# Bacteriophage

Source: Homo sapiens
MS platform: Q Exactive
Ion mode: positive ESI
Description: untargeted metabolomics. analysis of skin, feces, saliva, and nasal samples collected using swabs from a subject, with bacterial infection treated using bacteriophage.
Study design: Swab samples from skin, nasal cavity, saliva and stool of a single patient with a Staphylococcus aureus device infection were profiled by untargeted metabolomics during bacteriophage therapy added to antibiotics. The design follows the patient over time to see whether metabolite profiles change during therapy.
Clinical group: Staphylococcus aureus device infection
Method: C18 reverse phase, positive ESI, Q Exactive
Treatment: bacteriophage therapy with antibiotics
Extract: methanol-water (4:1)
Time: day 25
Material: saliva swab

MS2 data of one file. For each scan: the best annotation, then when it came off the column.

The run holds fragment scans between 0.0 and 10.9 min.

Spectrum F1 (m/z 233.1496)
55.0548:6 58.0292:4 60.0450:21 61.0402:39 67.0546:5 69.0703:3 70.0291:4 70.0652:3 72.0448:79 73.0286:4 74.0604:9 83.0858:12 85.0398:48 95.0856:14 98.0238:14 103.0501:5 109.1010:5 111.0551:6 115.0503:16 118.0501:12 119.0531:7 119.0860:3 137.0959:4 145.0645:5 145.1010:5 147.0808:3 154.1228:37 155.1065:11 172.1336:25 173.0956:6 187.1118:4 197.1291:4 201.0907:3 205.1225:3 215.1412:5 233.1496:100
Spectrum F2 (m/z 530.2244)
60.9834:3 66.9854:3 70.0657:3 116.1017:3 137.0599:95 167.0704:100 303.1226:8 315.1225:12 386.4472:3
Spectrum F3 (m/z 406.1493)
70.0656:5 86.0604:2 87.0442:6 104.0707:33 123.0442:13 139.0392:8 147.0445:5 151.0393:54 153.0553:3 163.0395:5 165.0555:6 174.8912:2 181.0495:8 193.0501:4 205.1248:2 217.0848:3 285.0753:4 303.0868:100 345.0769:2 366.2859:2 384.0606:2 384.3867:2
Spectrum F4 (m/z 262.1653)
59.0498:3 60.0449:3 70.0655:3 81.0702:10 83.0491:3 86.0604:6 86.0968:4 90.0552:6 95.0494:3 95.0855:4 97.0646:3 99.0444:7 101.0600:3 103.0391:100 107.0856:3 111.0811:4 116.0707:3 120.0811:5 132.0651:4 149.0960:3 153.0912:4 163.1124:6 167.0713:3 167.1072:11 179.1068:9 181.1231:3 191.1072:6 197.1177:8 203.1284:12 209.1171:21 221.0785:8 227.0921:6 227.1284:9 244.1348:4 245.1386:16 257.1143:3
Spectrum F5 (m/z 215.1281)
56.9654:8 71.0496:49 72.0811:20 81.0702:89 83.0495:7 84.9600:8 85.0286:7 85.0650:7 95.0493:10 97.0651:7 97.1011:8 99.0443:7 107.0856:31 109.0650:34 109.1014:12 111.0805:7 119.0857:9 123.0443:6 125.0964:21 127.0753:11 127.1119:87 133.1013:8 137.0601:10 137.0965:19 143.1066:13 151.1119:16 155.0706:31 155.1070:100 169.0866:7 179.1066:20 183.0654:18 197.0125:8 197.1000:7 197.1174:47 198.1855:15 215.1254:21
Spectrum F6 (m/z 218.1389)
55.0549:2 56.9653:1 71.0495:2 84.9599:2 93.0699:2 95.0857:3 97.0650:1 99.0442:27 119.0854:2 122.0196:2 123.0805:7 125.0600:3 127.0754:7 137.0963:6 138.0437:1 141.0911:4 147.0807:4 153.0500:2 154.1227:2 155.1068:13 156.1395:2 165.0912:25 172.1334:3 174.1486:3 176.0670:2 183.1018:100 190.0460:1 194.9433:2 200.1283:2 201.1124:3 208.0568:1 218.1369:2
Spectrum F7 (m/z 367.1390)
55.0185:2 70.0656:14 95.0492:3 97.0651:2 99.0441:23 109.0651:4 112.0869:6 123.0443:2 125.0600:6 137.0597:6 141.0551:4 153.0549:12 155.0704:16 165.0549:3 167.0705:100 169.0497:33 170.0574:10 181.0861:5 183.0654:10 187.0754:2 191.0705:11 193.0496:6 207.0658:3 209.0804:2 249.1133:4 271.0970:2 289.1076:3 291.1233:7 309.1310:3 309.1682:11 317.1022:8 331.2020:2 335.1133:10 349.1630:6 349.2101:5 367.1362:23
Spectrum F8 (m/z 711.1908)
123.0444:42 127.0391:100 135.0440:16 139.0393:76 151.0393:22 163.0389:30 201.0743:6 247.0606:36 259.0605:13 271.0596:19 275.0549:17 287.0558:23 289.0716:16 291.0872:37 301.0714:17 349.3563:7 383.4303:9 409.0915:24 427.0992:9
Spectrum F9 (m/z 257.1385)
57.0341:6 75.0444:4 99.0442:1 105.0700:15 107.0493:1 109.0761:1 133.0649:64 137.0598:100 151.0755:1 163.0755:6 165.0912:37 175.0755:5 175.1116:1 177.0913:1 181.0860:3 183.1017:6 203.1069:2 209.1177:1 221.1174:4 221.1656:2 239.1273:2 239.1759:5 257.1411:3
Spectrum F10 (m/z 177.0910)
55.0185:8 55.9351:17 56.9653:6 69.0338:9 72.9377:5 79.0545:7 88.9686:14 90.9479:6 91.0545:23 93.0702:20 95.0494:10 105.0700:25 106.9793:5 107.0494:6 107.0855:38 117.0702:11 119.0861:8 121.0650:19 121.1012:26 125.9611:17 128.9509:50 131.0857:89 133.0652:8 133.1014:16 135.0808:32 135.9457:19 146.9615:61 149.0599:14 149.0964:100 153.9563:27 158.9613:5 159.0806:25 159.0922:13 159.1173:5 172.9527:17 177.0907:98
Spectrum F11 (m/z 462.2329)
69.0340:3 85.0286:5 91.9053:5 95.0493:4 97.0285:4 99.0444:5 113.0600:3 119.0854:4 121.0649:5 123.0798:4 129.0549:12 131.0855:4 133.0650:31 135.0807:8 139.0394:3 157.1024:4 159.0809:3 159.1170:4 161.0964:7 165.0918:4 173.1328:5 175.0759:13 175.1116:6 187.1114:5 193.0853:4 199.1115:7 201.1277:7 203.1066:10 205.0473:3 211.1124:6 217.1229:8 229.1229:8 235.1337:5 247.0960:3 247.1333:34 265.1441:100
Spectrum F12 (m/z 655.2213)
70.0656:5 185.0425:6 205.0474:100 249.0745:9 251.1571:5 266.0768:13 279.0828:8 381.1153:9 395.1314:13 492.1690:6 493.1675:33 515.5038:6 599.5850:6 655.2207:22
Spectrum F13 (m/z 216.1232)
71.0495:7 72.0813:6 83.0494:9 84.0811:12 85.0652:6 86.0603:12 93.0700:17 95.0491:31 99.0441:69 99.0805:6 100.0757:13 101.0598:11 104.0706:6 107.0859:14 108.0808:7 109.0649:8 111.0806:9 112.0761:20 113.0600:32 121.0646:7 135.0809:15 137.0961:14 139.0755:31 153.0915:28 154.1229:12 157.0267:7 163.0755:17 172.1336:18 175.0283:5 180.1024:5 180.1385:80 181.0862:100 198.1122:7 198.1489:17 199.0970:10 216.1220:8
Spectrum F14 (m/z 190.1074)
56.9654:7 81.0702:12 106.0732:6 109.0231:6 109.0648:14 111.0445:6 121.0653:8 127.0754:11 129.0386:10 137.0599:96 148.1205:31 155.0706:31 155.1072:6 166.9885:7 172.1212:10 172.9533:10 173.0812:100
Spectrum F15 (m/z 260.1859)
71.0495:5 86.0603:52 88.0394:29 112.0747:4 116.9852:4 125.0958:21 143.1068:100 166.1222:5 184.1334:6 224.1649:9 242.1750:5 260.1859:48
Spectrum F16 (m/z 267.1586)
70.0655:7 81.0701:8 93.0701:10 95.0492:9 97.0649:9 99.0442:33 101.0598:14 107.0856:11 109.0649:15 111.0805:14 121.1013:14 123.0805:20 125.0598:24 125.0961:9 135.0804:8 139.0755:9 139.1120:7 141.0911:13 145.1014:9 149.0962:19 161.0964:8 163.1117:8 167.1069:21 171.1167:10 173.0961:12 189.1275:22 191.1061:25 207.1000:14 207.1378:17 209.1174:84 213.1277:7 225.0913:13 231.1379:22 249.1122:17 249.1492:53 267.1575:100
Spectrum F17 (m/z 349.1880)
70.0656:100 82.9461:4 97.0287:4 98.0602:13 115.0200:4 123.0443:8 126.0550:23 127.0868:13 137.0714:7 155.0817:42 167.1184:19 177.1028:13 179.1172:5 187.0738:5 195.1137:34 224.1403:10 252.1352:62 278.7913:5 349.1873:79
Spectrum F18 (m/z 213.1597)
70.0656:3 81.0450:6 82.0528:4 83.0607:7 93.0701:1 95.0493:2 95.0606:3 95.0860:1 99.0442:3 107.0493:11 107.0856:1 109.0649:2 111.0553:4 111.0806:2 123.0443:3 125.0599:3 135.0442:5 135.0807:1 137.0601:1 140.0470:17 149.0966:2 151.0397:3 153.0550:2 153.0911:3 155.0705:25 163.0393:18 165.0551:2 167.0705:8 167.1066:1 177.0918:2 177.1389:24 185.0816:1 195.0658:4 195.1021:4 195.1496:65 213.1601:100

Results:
F1 (233.1496): Composition C10H21N2O4+; not identified further. (p = 0.99). Eluted at 2.03 min.
Peak assignments: 55.0548 C4H7+; 58.0292 C2H4NO+; 60.0450 C2H6NO+; 67.0546 C5H7+; 70.0291 C3H4NO+; 70.0652 C4H8N+; 72.0448 C3H6NO+; 73.0286 C3H5O2+; 74.0604 C3H8NO+; 83.0858 C6H11+; 85.0398 C3H5N2O+; 95.0856 C7H11+; 98.0238 C4H4NO2+; 103.0501 C3H7N2O2+; 109.1010 C8H13+; 111.0551 C5H7N2O+; 115.0503 C4H7N2O2+; 118.0501 C4H8NO3+; 137.0959 C9H13O+ (CH8N2O3 lost); 154.1228 C9H16NO+ (CH5NO3 lost); 155.1065 C9H15O2+ (CH6N2O2 lost); 172.1336 C9H18NO2+ (CH3NO2 lost); 197.1291 C10H17N2O2+ (2 H2O lost); 233.1496 precursor
F2 (530.2244): C24H36NO12+; most likely C24H32O12 as [M+NH4]+. No structure assigned. Eluted at 1.37 min.
Peak assignments: 137.0599 C8H9O2+; 167.0704 C9H11O3+; 303.1226 C17H19O5+
F3 (406.1493): C20H24NO8+; most likely C20H23NO8 as [M+H]+. No structure assigned. Class: Flavonoids. (p = 0.94). Eluted at 1.87 min.
Chance of each structure for C20H23NO8 [M+H]+: O=C(O)CCCNCc1c(O)cc(O)c2c1OC(c1ccc(O)c(O)c1)C(O)C2 (in silico): 20%; something else: 80%
Peak assignments: 70.0656 C4H8N+; 87.0442 C4H7O2+; 104.0707 C4H10NO2+; 123.0442 C7H7O2+; 139.0392 C7H7O3+; 147.0445 C9H7O2+; 151.0393 C8H7O3+; 163.0395 C9H7O3+; 165.0555 C9H9O3+; 181.0495 C9H9O4+; 193.0501 C10H9O4+; 285.0753 C16H13O5+; 303.0868 C16H15O6+
F4 (262.1653): Composition C12H24NO5+; not identified further. Eluted at 2.11 min.
Peak assignments: 81.0702 C6H9+; 95.0855 C7H11+; 99.0444 C5H7O2+; 103.0391 C4H7O3+; 163.1124 C11H15O+ (CH9NO4 lost); 167.1072 C10H15O2+ (C2H9NO3 lost); 179.1068 C11H15O2+ (CH9NO3 lost); 191.1072 C12H15O2+ (H9NO3 lost); 197.1177 C11H17O3+ (CH7NO2 lost); 203.1284 C10H19O4+ (C2H5NO lost); 209.1171 C12H17O3+ (2 H2O + NH3 lost); 227.1284 C12H19O4+ (H2O + NH3 lost); 245.1386 C12H21O5+ (NH3 lost)
F5 (215.1281): Composition C11H19O4+; not identified further. (p = 1.00). Eluted at 1.91 min.
Peak assignments: 71.0496 C4H7O+; 81.0702 C6H9+; 83.0495 C5H7O+; 85.0286 C4H5O2+; 85.0650 C5H9O+; 95.0493 C6H7O+; 97.0651 C6H9O+; 97.1011 C7H13+; 99.0443 C5H7O2+; 107.0856 C8H11+; 109.0650 C7H9O+; 109.1014 C8H13+; 111.0805 C7H11O+; 119.0857 C9H11+ (C2H8O4 lost); 125.0964 C8H13O+ (C3H6O3 lost); 127.0753 C7H11O2+ (C4H8O2 lost); 127.1119 C8H15O+ (C3H4O3 lost); 133.1013 C10H13+ (CH6O4 lost); 137.0601 C8H9O2+ (C3H10O2 lost); 137.0965 C9H13O+ (C2H6O3 lost); 143.1066 C8H15O2+ (C3H4O2 lost); 151.1119 C10H15O+ (CH2O2 + H2O lost); 155.0706 C8H11O3+ (C3H8O lost); 155.1070 C9H15O2+ (C2H4O2 lost); 169.0866 C9H13O3+ (C2H6O lost); 179.1066 C11H15O2+ (2 H2O lost); 197.1174 C11H17O3+ (H2O lost)
F6 (218.1389): Composition C10H20NO4+; not identified further. (p = 1.00). Eluted at 1.49 min.
Peak assignments: 99.0442 C5H7O2+; 123.0805 C8H11O+ (C2H9NO3 lost); 127.0754 C7H11O2+ (C3H9NO2 lost); 137.0963 C9H13O+ (CH7NO3 lost); 141.0911 C8H13O2+ (C2H7NO2 lost); 147.0807 C10H11O+ (H9NO3 lost); 155.1068 C9H15O2+ (CH5NO2 lost); 165.0912 C10H13O2+ (2 H2O + NH3 lost); 183.1018 C10H15O3+ (H2O + NH3 lost); 218.1369 precursor
F7 (367.1390): Formula C18H22O8 ([M+H]+), rings plus double bonds: 8. No structure assigned. Eluted at 2.43 min.
Peak assignments: 99.0441 C5H7O2+; 109.0651 C7H9O+; 125.0600 C7H9O2+; 137.0597 C8H9O2+; 141.0551 C7H9O3+; 153.0549 C8H9O3+; 155.0704 C8H11O3+; 167.0705 C9H11O3+; 169.0497 C8H9O4+; 181.0861 C10H13O3+; 183.0654 C9H11O4+; 191.0705 C11H11O3+; 193.0496 C10H9O4+; 249.1133 C14H17O4+; 291.1233 C16H19O5+ (C2H4O3 lost); 317.1022 C17H17O6+ (CH6O2 lost); 335.1133 C17H19O7+ (CH4O lost); 367.1362 precursor
F8 (711.1908): C35H35O16+; most likely C35H34O16 as [M+H]+. No structure assigned. Class: Flavonoids. (p = 0.95). Eluted at 1.93 min.
Chance of each structure for C35H34O16 [M+H]+: Oc1cc(O)c2c(c1)OC(c1ccc(O)c(O)c1)C(OC1OCC(O)C(O)C1O)C2c1c(O)cc(O)c2c1OC(c1ccc(O)c(O)c1)C(O)C2 (in silico): 16%; Oc1cc(O)c2c(c1)OC(c1ccc(O)c(O)c1)C(O)C2c1c(OC2OCC(O)C(O)C2O)cc(O)c2c1OC(c1ccc(O)c(O)c1)C(O)C2: 6%; something else: 78%
Peak assignments: 123.0444 C7H7O2+; 127.0391 C6H7O3+; 135.0440 C8H7O2+; 139.0393 C7H7O3+; 151.0393 C8H7O3+; 163.0389 C9H7O3+; 247.0606 C13H11O5+; 259.0605 C14H11O5+; 271.0596 C15H11O5+; 275.0549 C14H11O6+; 287.0558 C15H11O6+; 289.0716 C15H13O6+; 291.0872 C15H15O6+; 301.0714 C16H13O6+; 409.0915 C22H17O8+
F9 (257.1385): Composition C13H21O5+; not identified further. Class: Phenol ethers. (p = 1.00). Eluted at 2.26 min.
Peak assignments: 57.0341 C3H5O+; 105.0700 C8H9+; 133.0649 C9H9O+; 137.0598 C8H9O2+; 163.0755 C10H11O2+ (C3H10O3 lost); 165.0912 C10H13O2+ (C3H8O3 lost); 175.0755 C11H11O2+ (C2H10O3 lost); 183.1017 C10H15O3+ (C3H6O2 lost); 257.1411 precursor
F10 (177.0910): Composition C11H13O2+; not identified further. (p = 0.99). Eluted at 1.34 min.
Peak assignments: 55.0185 C3H3O+; 69.0338 C4H5O+; 79.0545 C6H7+ (C5H6O2 lost); 91.0545 C7H7+ (C4H6O2 lost); 93.0702 C7H9+ (C4H4O2 lost); 95.0494 C6H7O+ (C5H6O lost); 105.0700 C8H9+ (C3H4O2 lost); 107.0494 C7H7O+ (C4H6O lost); 107.0855 C8H11+ (C3H2O2 lost); 117.0702 C9H9+ (C2H4O2 lost); 119.0861 C9H11+ (C2H2O2 lost); 121.0650 C8H9O+ (C3H4O lost); 121.1012 C9H13+ (C2O2 lost); 131.0857 C10H11+ (CH2O2 lost); 133.0652 C9H9O+ (C2H4O lost); 133.1014 C10H13+ (CO2 lost); 135.0808 C9H11O+ (C2H2O lost); 149.0599 C9H9O2+ (C2H4 lost); 149.0964 C10H13O+ (CO lost); 159.0806 C11H11O+ (H2O lost); 177.0907 precursor
F11 (462.2329): C21H36NO10+; most likely C21H32O10 as [M+NH4]+. No structure assigned. Class: Prenol lipids. Eluted at 1.76 min.
Chance of each structure for C21H32O10 [M+NH4]+: dihydrophaseic acid 4-O-glucoside, CC(C=CC1(O)C2(C)COC1(C)CC(OC1OC(CO)C(O)C(O)C1O)C2)=CC(=O)O: 27%; CC1C2(OC3OC(CO)C(O)C(O)C3O)CC34CC(=O)OC3(CC(O)C4C)C1(C)CO2: 5%; something else: 68%
Peak assignments: 85.0286 C4H5O2+; 97.0285 C5H5O2+; 99.0444 C5H7O2+; 121.0649 C8H9O+; 129.0549 C6H9O3+; 131.0855 C10H11+; 133.0650 C9H9O+; 135.0807 C9H11O+; 157.1024 C12H13+; 159.1170 C12H15+; 161.0964 C11H13O+; 165.0918 C10H13O2+; 173.1328 C13H17+; 175.0759 C11H11O2+; 175.1116 C12H15O+; 187.1114 C13H15O+; 199.1115 C14H15O+; 201.1277 C14H17O+; 203.1066 C13H15O2+; 211.1124 C15H15O+; 217.1229 C14H17O2+; 229.1229 C15H17O2+; 235.1337 C14H19O3+; 247.1333 C15H19O3+; 265.1441 C15H21O4+
F12 (655.2213): C28H40NaO16+; most likely C28H40O16 as [M+Na]+. No structure assigned. Eluted at 1.99 min.
Peak assignments: 185.0425 C6H10NaO5+; 205.0474 C9H10NaO4+; 249.0745 C11H14NaO5+; 266.0768 C11H15NaO6+•; 381.1153 C16H22NaO9+; 395.1314 C17H24NaO9+; 493.1675 C22H30NaO11+; 655.2207 precursor
F13 (216.1232): Composition C10H18NO4+; not identified further. Eluted at 1.23 min.
Peak assignments: 71.0495 C4H7O+; 83.0494 C5H7O+; 85.0652 C5H9O+; 93.0700 C7H9+; 95.0491 C6H7O+; 99.0441 C5H7O2+; 99.0805 C6H11O+; 101.0598 C5H9O2+; 107.0859 C8H11+; 109.0649 C7H9O+; 111.0806 C7H11O+; 113.0600 C6H9O2+; 121.0646 C8H9O+ (C2H9NO3 lost); 135.0809 C9H11O+ (CH7NO3 lost); 137.0961 C9H13O+ (CH5NO3 lost); 139.0755 C8H11O2+ (C2H7NO2 lost); 153.0915 C9H13O2+ (CH5NO2 lost); 154.1229 C9H16NO+ (CH2O3 lost); 163.0755 C10H11O2+ (2 H2O + NH3 lost); 172.1336 C9H18NO2+ (CO2 lost); 180.1024 C10H14NO2+ (2 H2O lost); 181.0862 C10H13O3+ (H2O + NH3 lost); 198.1122 C10H16NO3+ (H2O lost); 199.0970 C10H15O4+ (NH3 lost); 216.1220 precursor
F14 (190.1074): Composition C8H16NO4+; not identified further. (p = 1.00). Eluted at 1.24 min.
Peak assignments: 81.0702 C6H9+; 109.0648 C7H9O+ (CH7NO3 lost); 111.0445 C6H7O2+ (C2H9NO2 lost); 127.0754 C7H11O2+ (CH5NO2 lost); 137.0599 C8H9O2+ (2 H2O + NH3 lost); 155.0706 C8H11O3+ (H2O + NH3 lost); 173.0812 C8H13O4+ (NH3 lost)
F15 (260.1859): Composition C13H26NO4+; not identified further. Eluted at 1.48 min.
Peak assignments: 71.0495 C4H7O+; 86.0603 C4H8NO+; 88.0394 C3H6NO2+; 125.0958 C8H13O+; 143.1068 C8H15O2+; 166.1222 C10H16NO+ (C3H10O3 lost); 184.1334 C10H18NO2+ (C3H8O2 lost); 224.1649 C13H22NO2+ (2 H2O lost); 242.1750 C13H24NO3+ (H2O lost); 260.1859 precursor
F16 (267.1586): Composition C15H23O4+; not identified further. Eluted at 2.33 min.
Peak assignments: 81.0701 C6H9+; 93.0701 C7H9+; 95.0492 C6H7O+; 97.0649 C6H9O+; 99.0442 C5H7O2+; 101.0598 C5H9O2+; 107.0856 C8H11+; 109.0649 C7H9O+; 111.0805 C7H11O+; 121.1013 C9H13+; 123.0805 C8H11O+; 125.0598 C7H9O2+; 125.0961 C8H13O+; 135.0804 C9H11O+; 139.0755 C8H11O2+; 139.1120 C9H15O+; 141.0911 C8H13O2+; 145.1014 C11H13+; 149.0962 C10H13O+; 161.0964 C11H13O+; 163.1117 C11H15O+; 167.1069 C10H15O2+; 171.1167 C13H15+ (C2H8O4 lost); 173.0961 C12H13O+ (C3H10O3 lost); 189.1275 C13H17O+ (C2H6O3 lost); 191.1061 C12H15O2+ (C3H8O2 lost); 207.1378 C13H19O2+ (C2H4O2 lost); 209.1174 C12H17O3+ (C3H6O lost); 213.1277 C15H17O+ (3 H2O lost); 231.1379 C15H19O2+ (2 H2O lost); 249.1492 C15H21O3+ (H2O lost); 267.1575 precursor
F17 (349.1880): C17H25N4O4+; most likely C17H24N4O4 as [M+H]+. No structure assigned. (p = 0.95). Eluted at 1.25 min.
Chance of each structure: O=C1NCC(=O)N2CCCC2C(=O)N2CCCC2C(=O)N2CCCC12 as [M+H]+ (in silico): 14%; O=C(O)C1CCCN1C(=O)CNC(=O)C1CCCN1C(=O)C1CCCN1 as [M+H-H2O]+ (in silico): 4%; something else: 82%
Peak assignments: 70.0656 C4H8N+; 97.0287 C5H5O2+; 98.0602 C5H8NO+; 123.0443 C7H7O2+; 126.0550 C6H8NO2+; 127.0868 C6H11N2O+; 137.0714 C7H9N2O+; 155.0817 C7H11N2O2+; 167.1184 C9H15N2O+; 177.1028 C10H13N2O+; 179.1172 C10H15N2O+; 195.1137 C10H15N2O2+; 224.1403 C11H18N3O2+; 252.1352 C12H18N3O3+ (C5H7NO lost); 349.1873 precursor
F18 (213.1597): C11H21N2O2+; most likely C11H20N2O2 as [M+H]+. No structure assigned. (p = 0.97). Eluted at 2.09 min.
Peak assignments: 70.0656 C4H8N+; 81.0450 C4H5N2+; 83.0607 C4H7N2+; 95.0606 C5H7N2+; 99.0442 C5H7O2+; 107.0493 C7H7O+; 111.0553 C5H7N2O+; 125.0599 C7H9O2+ (C4H12N2 lost); 153.0911 C9H13O2+ (C2H8N2 lost); 177.1389 C11H17N2+ (2 H2O lost); 195.1496 C11H19N2O+ (H2O lost); 213.1601 precursor
